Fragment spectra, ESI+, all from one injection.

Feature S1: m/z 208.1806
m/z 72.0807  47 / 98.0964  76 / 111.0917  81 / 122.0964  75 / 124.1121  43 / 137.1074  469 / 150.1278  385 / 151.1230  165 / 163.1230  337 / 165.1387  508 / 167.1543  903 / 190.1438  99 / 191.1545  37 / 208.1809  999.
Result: The ion is C12H22N3+. It comes off at 862 s.
Peak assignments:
72.0807 C4H10N+
98.0964 C6H12N+
111.0917 C6H11N2+
122.0964 C8H12N+
124.1121 C8H14N+
137.1074 C8H13N2+
150.1278 C10H16N+
151.1230 C9H15N2+
163.1230 C10H15N2+
165.1387 C10H17N2+
167.1543 C10H19N2+
191.1545 C12H19N2+
208.1809 C12H22N3+ (precursor)

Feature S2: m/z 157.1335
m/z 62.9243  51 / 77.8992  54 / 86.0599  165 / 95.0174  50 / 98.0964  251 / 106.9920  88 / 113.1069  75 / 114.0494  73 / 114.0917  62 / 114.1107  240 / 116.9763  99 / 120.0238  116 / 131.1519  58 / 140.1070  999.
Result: The ion is C8H17N2O+. Another ion of the same compound would help confirm this. It comes off at 874 s.
Peak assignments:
86.0599 C4H8NO+
98.0964 C6H12N+
113.1069 C6H13N2+
114.0917 C6H12NO+
140.1070 C8H14NO+

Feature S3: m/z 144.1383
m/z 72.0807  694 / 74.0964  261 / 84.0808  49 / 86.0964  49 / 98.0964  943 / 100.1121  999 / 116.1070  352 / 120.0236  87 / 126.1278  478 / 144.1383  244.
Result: Likely formula C8H17NO ([M+H]+, ion C8H18NO+). It comes off at 882 s.
Peak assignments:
72.0807 C4H10N+
74.0964 C4H12N+
84.0808 C5H10N+
86.0964 C5H12N+
98.0964 C6H12N+
100.1121 C6H14N+
116.1070 C6H14NO+
126.1278 C8H16N+
144.1383 C8H18NO+ (precursor)
Chance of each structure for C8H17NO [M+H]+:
3-(diethylamino)butan-2-one, CCN(CC)C(C)C(C)=O (0.13)
other (0.87)

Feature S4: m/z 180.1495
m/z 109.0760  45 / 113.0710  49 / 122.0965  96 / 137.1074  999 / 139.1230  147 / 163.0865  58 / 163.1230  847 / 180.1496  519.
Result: Likely formula C10H17N3 ([M+H]+, ion C10H18N3+). It comes off at 890 s.
Peak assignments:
109.0760 C6H9N2+
122.0965 C8H12N+
137.1074 C8H13N2+
139.1230 C8H15N2+
163.1230 C10H15N2+
180.1496 C10H18N3+ (precursor)

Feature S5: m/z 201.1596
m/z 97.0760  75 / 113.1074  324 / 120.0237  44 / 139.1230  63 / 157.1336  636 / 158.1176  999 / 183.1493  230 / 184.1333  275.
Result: The ion is C10H21N2O2+. It comes off at 891 s.
Peak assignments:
97.0760 C5H9N2+
113.1074 C6H13N2+
139.1230 C8H15N2+
157.1336 C8H17N2O+
158.1176 C8H16NO2+
183.1493 C10H19N2O+
184.1333 C10H18NO2+

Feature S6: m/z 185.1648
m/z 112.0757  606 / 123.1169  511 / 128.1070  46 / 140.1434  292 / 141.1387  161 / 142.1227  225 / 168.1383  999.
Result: The ion is C10H21N2O+. It comes off at 892 s.
Peak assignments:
112.0757 C6H10NO+
123.1169 C9H15+
128.1070 C7H14NO+
140.1434 C9H18N+
141.1387 C8H17N2+
142.1227 C8H16NO+
168.1383 C10H18NO+

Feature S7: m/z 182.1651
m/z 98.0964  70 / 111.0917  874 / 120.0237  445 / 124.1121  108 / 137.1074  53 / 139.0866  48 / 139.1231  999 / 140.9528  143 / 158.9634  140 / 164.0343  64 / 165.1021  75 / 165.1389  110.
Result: Likely formula C10H19N3 ([M+H]+, ion C10H20N3+). It comes off at 897 s.
Peak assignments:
98.0964 C6H12N+
111.0917 C6H11N2+
124.1121 C8H14N+
137.1074 C8H13N2+
139.1231 C8H15N2+
165.1389 C10H17N2+

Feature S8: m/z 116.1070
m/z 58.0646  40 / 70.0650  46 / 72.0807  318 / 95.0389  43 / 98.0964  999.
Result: The ion is C6H14NO+. It comes off at 904 s.
Peak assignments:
58.0646 C3H8N+
70.0650 C4H8N+
72.0807 C4H10N+
98.0964 C6H12N+

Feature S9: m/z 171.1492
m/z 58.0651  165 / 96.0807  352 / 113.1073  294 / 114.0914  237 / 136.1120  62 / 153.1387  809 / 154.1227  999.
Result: Likely formula C9H18N2O ([M+H]+, ion C9H19N2O+). It comes off at 908 s.
Peak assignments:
58.0651 C3H8N+
96.0807 C6H10N+
113.1073 C6H13N2+
114.0914 C6H12NO+
136.1120 C9H14N+
153.1387 C9H17N2+
154.1227 C9H16NO+

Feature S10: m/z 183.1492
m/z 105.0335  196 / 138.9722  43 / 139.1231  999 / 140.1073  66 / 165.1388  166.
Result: Likely formula C10H18N2O ([M+H]+, ion C10H19N2O+). It comes off at 918 s.
Peak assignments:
139.1231 C8H15N2+
140.1073 C8H14NO+
165.1388 C10H17N2+

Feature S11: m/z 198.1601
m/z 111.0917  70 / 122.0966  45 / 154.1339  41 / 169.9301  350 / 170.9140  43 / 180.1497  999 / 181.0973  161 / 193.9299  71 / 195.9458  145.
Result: The ion is C10H20N3O+. It comes off at 920 s.
Peak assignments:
111.0917 C6H11N2+
122.0966 C8H12N+
154.1339 C8H16N3+
180.1497 C10H18N3+

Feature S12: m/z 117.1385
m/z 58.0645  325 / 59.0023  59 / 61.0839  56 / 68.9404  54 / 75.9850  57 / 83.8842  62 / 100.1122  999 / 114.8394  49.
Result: Likely formula C6H16N2 ([M+H]+, ion C6H17N2+). It comes off at 934 s.
Peak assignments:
58.0645 C3H8N+
100.1122 C6H14N+
Chance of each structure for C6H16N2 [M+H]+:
2-propan-2-ylpropane-1,3-diamine, CC(C)C(CN)CN (0.05)
1,6-Hexanediamine, NCCCCCCN (0.04)
2,3-dimethylbutane-1,1-diamine, CC(C)C(C)C(N)N (0.04)
other (0.87)

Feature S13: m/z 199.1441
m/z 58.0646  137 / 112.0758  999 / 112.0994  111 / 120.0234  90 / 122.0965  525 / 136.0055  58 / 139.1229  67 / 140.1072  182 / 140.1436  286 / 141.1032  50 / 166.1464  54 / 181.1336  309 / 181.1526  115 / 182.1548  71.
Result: The ion is C10H19N2O2+. It comes off at 952 s.
Peak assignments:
58.0646 C3H8N+
112.0758 C6H10NO+
122.0965 C8H12N+
139.1229 C8H15N2+
140.1072 C8H14NO+
140.1436 C9H18N+
141.1032 C7H13N2O+
181.1336 C10H17N2O+

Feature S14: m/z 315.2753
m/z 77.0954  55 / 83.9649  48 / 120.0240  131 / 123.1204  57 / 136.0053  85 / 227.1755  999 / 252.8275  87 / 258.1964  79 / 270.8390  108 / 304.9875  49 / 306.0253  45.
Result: Unknown. It comes off at 969 s.

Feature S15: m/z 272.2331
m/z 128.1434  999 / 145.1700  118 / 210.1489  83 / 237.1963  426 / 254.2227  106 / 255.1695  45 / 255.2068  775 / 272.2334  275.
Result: The ion is C14H30N3O2+. It comes off at 993 s.
Peak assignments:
128.1434 C8H18N+
145.1700 C8H21N2+
237.1963 C14H25N2O+
254.2227 C14H28N3O+
255.2068 C14H27N2O2+
272.2334 C14H30N3O2+ (precursor)

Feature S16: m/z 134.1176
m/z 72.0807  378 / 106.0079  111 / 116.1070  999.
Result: The ion is C6H16NO2+. Another ion of the same compound would help confirm this. It comes off at 994 s.
Peak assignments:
72.0807 C4H10N+
116.1070 C6H14NO+

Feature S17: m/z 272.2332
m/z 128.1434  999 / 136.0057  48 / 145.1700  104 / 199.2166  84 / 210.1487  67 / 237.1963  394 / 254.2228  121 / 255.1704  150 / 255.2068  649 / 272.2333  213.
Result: The ion is C14H30N3O2+. It comes off at 1026 s.
Peak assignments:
128.1434 C8H18N+
145.1700 C8H21N2+
199.2166 C12H27N2+
237.1963 C14H25N2O+
254.2228 C14H28N3O+
255.2068 C14H27N2O2+
272.2333 C14H30N3O2+ (precursor)

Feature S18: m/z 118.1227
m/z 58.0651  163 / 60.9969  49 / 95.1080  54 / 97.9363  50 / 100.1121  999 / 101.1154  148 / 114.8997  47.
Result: Likely formula C6H15NO ([M+H]+, ion C6H16NO+). It comes off at 1029 s.
Peak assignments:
58.0651 C3H8N+
100.1121 C6H14N+

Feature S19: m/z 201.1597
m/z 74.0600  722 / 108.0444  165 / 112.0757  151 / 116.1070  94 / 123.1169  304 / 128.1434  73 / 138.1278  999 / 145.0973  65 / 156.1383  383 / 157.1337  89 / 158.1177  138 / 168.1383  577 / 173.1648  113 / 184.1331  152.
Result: Likely formula C10H20N2O2 ([M+H]+, ion C10H21N2O2+). It comes off at 1072 s.
Peak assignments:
74.0600 C3H8NO+
108.0444 C6H6NO+
112.0757 C6H10NO+
116.1070 C6H14NO+
123.1169 C9H15+
128.1434 C8H18N+
138.1278 C9H16N+
145.0973 C6H13N2O2+
156.1383 C9H18NO+
157.1337 C8H17N2O+
158.1177 C8H16NO2+
173.1648 C9H21N2O+
184.1331 C10H18NO2+
Chance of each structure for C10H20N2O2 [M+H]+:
N-(1-hydroxy-2,2,6,6-tetramethylpiperidin-4-yl)formamide, CC1(C)CC(NC=O)CC(C)(C)N1O (0.22)
1-hydroxy-2,2,3,6,6-pentamethyl-4-nitrosopiperidine, CC1C(N=O)CC(C)(C)N(O)C1(C)C (0.05)
other (0.73)

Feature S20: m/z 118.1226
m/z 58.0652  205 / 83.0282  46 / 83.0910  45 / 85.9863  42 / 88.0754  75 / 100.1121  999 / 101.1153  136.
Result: Likely formula C6H15NO ([M+H]+, ion C6H16NO+). It comes off at 1163 s.
Peak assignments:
58.0652 C3H8N+
88.0754 C4H10NO+
100.1121 C6H14N+

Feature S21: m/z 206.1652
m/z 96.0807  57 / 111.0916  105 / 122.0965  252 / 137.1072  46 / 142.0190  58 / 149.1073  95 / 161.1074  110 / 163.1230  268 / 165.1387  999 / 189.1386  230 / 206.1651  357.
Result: The ion is C12H20N3+. It comes off at 1274 s.
Peak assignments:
96.0807 C6H10N+
111.0916 C6H11N2+
122.0965 C8H12N+
137.1072 C8H13N2+
149.1073 C9H13N2+
161.1074 C10H13N2+
163.1230 C10H15N2+
165.1387 C10H17N2+
189.1386 C12H17N2+
206.1651 C12H20N3+ (precursor)

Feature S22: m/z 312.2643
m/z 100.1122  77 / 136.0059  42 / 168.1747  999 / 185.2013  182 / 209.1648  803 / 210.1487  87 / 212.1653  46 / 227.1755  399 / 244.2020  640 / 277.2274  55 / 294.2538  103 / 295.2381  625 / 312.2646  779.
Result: Likely formula C17H33N3O2 ([M+H]+, ion C17H34N3O2+). It comes off at 1721 s.
Peak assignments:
100.1122 C6H14N+
168.1747 C11H22N+
185.2013 C11H25N2+
209.1648 C12H21N2O+
210.1487 C12H20NO2+
212.1653 C12H22NO2+
227.1755 C12H23N2O2+
244.2020 C12H26N3O2+
277.2274 C17H29N2O+
294.2538 C17H32N3O+
295.2381 C17H31N2O2+
312.2646 C17H34N3O2+ (precursor)

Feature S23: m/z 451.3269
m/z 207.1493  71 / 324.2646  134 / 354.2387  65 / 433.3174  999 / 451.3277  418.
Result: Likely formula C24H42N4O4 ([M+H]+, ion C24H43N4O4+). It comes off at 1862 s.
Peak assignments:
207.1493 C12H19N2O+
324.2646 C18H34N3O2+
354.2387 C18H32N3O4+
433.3174 C24H41N4O3+
451.3277 C24H43N4O4+ (precursor)
Chance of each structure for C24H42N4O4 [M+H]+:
O=C1CCCCC(=O)NCCCCCCNC(=O)CCCCC(=O)NCCCCC=CN1 (in silico) (0.17)
other (0.83)

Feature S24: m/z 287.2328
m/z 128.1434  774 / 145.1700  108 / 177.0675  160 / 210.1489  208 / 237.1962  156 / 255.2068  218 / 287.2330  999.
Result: Ion C15H31N2O3+; neutral C15H30N2O3, RDBE 2; structure open. It comes off at 1906 s.
Peak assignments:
128.1434 C8H18N+
145.1700 C8H21N2+
210.1489 C12H20NO2+
237.1962 C14H25N2O+
255.2068 C14H27N2O2+
287.2330 C15H31N2O3+ (precursor)

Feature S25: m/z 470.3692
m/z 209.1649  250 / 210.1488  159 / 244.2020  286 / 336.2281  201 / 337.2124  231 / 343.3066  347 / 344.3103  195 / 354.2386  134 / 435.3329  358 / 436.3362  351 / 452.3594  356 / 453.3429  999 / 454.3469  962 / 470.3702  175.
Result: Likely formula C24H47N5O4 ([M+H]+, ion C24H48N5O4+). It comes off at 1912 s.
Peak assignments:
209.1649 C12H21N2O+
210.1488 C12H20NO2+
244.2020 C12H26N3O2+
336.2281 C20H32O4+•
343.3066 C18H39N4O2+
354.2386 C18H32N3O4+
435.3329 C24H43N4O3+
452.3594 C24H46N5O3+
453.3429 C24H45N4O4+
470.3702 C24H48N5O4+ (precursor)

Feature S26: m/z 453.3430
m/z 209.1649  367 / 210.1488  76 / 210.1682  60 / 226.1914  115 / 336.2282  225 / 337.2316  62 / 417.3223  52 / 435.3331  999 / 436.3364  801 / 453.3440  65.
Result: The ion is C24H45N4O4+. It comes off at 1992 s.
Peak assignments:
209.1649 C12H21N2O+
210.1488 C12H20NO2+
226.1914 C12H24N3O+
336.2282 C18H30N3O3+
417.3223 C24H41N4O2+
435.3331 C24H43N4O3+
453.3440 C24H45N4O4+ (precursor)

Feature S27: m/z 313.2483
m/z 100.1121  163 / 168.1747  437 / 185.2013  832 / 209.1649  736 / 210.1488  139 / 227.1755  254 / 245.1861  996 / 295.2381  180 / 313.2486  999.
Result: Likely formula C17H32N2O3 ([M+H]+, ion C17H33N2O3+). It comes off at 1993 s.
Peak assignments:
100.1121 C6H14N+
168.1747 C11H22N+
185.2013 C11H25N2+
209.1649 C12H21N2O+
210.1488 C12H20NO2+
227.1755 C12H23N2O2+
245.1861 C12H25N2O3+
295.2381 C17H31N2O2+
313.2486 C17H33N2O3+ (precursor)
Chance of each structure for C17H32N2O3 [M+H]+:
O=C(O)CCCCC(=O)NCCCCCCNC1CCCC1 (in silico) (0.10)
other (0.90)

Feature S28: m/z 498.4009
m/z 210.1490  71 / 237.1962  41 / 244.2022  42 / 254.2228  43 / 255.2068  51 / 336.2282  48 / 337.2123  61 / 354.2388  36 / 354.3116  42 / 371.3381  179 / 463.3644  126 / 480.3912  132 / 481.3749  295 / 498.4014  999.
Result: Likely formula C26H51N5O4 ([M+H]+, ion C26H52N5O4+). It comes off at 1998 s.
Peak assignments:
210.1490 C12H20NO2+
237.1962 C14H25N2O+
244.2022 C12H26N3O2+
254.2228 C14H28N3O+
255.2068 C14H27N2O2+
336.2282 C20H32O4+•
354.2388 C18H32N3O4+
354.3116 C20H40N3O2+
371.3381 C20H43N4O2+
463.3644 C26H47N4O3+
480.3912 C26H50N5O3+
481.3749 C26H49N4O4+
498.4014 C26H52N5O4+ (precursor)

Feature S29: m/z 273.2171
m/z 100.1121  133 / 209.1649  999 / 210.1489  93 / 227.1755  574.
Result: Best ion formula, uncertain: C14H29N2O3+. It comes off at 2047 s.
Peak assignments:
100.1121 C6H14N+
209.1649 C12H21N2O+
210.1489 C12H20NO2+
227.1755 C12H23N2O2+
Chance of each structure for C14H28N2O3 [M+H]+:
ethyl 6-(6-aminohexanoylamino)hexanoate, CCOC(=O)CCCCCNC(=O)CCCCCN (0.10)
ethyl 6-[4-(2-hydroxyethyl)piperazin-1-yl]hexanoate, CCOC(=O)CCCCCN1CCN(CCO)CC1 (0.03)
other (0.87)

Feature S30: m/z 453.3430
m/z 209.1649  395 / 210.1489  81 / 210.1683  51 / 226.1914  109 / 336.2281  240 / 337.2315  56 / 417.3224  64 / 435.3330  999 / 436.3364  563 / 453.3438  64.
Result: The ion is C24H45N4O4+. It comes off at 2060 s.
Peak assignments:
209.1649 C12H21N2O+
210.1489 C12H20NO2+
226.1914 C12H24N3O+
336.2281 C18H30N3O3+
417.3224 C24H41N4O2+
435.3330 C24H43N4O3+
453.3438 C24H45N4O4+ (precursor)

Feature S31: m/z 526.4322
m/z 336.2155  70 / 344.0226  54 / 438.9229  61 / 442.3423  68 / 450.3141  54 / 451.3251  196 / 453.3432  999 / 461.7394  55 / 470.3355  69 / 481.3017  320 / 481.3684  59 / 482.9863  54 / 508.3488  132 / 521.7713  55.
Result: No annotation. It comes off at 2161 s.

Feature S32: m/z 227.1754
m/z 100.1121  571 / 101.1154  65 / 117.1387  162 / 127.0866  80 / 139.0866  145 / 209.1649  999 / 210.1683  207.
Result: The ion is C12H23N2O2+. It comes off at 2162 s.
Peak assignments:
100.1121 C6H14N+
117.1387 C6H17N2+
127.0866 C6H11N2O+
139.0866 C7H11N2O+
209.1649 C12H21N2O+

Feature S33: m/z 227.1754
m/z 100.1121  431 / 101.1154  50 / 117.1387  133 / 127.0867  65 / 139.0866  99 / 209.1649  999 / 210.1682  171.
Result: The ion is C12H23N2O2+. It comes off at 2207 s.
Peak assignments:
100.1121 C6H14N+
117.1387 C6H17N2+
127.0867 C6H11N2O+
139.0866 C7H11N2O+
209.1649 C12H21N2O+

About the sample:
Source given for the study: environmental samples
Acquired on: LTQ Orbitrap Velos Pro
Sample metadata: material: stream water; microcosm type: biotic; setting: West Elk stream; treatment: DBNPA biocide; health: hydraulic fracturing unimpacted; time: day 0
Data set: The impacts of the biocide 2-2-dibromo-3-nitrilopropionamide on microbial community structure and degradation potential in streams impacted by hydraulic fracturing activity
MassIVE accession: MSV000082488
